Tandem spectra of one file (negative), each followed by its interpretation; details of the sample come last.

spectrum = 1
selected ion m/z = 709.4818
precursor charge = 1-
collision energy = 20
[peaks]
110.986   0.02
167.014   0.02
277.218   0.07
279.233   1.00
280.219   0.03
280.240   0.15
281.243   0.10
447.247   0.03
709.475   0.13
[M-H]- of *OCC(COP(=O)(O)OC)O* with * = 2 chains, 36:4 in total, C40H71O8P; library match, given at the level the spectrum supports. RT 3.9 min.
Fragment ions: m/z 110.986 CH4O4P-; m/z 277.218 C18H29O2-; m/z 279.233 C18H31O2-; m/z 709.475 precursor

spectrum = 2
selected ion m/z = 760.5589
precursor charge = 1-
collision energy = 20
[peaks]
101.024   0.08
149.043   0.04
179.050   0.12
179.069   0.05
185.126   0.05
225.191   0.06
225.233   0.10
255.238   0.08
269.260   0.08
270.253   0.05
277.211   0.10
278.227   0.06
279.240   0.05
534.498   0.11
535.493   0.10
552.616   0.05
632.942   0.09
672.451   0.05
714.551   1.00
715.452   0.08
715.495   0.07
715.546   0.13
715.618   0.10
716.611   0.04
Ion formula C41H78NO11-; adduct and structure open. Class: Sphingolipids. Estimated probability 0.99. RT 3.9 min.
Fragment ions: m/z 101.024 C4H5O3-; m/z 179.050 C13H7O-; m/z 714.551 C40H76NO9- loss of CH2O2; m/z 715.495 C39H71O11- loss of C2H7N

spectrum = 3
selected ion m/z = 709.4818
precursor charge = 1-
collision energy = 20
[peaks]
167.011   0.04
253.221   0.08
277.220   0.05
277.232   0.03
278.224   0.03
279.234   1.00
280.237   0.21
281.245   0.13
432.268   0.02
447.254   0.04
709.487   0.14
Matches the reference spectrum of *OCC(COP(=O)(O)OC)O* with * = 2 chains, 36:4 in total: C40H71O8P, ion [M-H]-. RT 3.9 min.
Fragment ions: m/z 167.011 C4H8O5P-; m/z 279.234 C18H31O2-; m/z 447.254 C22H40O7P-; m/z 709.487 precursor

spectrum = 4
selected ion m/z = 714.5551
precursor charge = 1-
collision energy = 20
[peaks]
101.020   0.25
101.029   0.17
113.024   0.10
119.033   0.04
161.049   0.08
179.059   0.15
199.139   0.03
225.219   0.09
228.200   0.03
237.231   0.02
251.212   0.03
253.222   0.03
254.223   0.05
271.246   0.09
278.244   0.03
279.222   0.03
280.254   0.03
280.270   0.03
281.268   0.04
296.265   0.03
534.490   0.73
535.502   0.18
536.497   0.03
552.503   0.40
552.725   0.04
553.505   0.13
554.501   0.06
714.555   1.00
Ion formula C40H76NO9-; adduct and structure open. Estimated probability 0.95. RT 3.9 min.
Fragment ions: m/z 113.024 C5H5O3-; m/z 161.049 C9H7NO2-•; m/z 179.059 C9H9NO3-•; m/z 534.490 C34H64NO3-; m/z 552.503 C34H66NO4-; m/z 714.555 precursor

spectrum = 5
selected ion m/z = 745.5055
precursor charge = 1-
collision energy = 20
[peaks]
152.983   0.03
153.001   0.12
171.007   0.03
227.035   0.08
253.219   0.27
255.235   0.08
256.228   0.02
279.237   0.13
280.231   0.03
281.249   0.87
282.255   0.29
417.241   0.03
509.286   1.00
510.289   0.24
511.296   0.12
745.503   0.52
Best ion formula, uncertain: C40H74O10P-. RT 3.9 min.
Fragment ions: m/z 227.035 C13H7O4-; m/z 281.249 C18H33O2-; m/z 509.286 C24H46O9P-; m/z 745.503 precursor

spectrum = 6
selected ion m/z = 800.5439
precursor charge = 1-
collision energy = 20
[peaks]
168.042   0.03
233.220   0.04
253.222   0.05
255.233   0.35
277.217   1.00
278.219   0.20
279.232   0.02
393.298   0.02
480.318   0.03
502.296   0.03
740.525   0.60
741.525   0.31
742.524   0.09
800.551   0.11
Level 3: PC 16:0_18:3 | C42H78NO8P | [M+HCOO]-. RT 3.9 min.
Fragment ions: m/z 255.233 C16H31O2-; m/z 277.217 C18H29O2-; m/z 740.525 C41H75NO8P- loss of C2H4O2; m/z 800.551 precursor

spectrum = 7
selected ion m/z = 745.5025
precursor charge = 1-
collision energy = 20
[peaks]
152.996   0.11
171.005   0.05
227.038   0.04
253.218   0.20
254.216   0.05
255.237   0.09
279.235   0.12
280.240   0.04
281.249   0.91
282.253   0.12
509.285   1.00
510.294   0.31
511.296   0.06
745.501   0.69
PG 16:1_18:1, C40H75O10P, [M-H]-; phosphatidylglycerol (or its isomer BMP) by its class-specific fragments. RT 3.9 min.
Fragment ions: m/z 152.996 C3H6O5P-; m/z 253.218 C16H29O2-; m/z 281.249 C18H33O2-; m/z 509.285 C24H46O9P-; m/z 745.501 precursor

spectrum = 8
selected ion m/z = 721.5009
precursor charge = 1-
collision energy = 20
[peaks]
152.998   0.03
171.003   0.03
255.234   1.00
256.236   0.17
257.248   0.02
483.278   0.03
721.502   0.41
[M-H]- of PG 16:0_16:0, C38H75O10P; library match, given at the level the spectrum supports. The spectrum gives chain length, not branching or attachment site. (phosphatidylglycerol (or its isomer BMP)). RT 3.9 min.
Fragment ions: m/z 255.234 C16H31O2-; m/z 721.502 precursor

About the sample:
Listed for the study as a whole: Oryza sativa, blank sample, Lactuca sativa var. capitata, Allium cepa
Instrument: Waters Xevo G2 Q-Tof
Run details: cultivar: Gokuwase cisco; organism: Lactuca sativa var. capitata; growth med: soil (promix and vermiculite); tissue: leaf, stem
Data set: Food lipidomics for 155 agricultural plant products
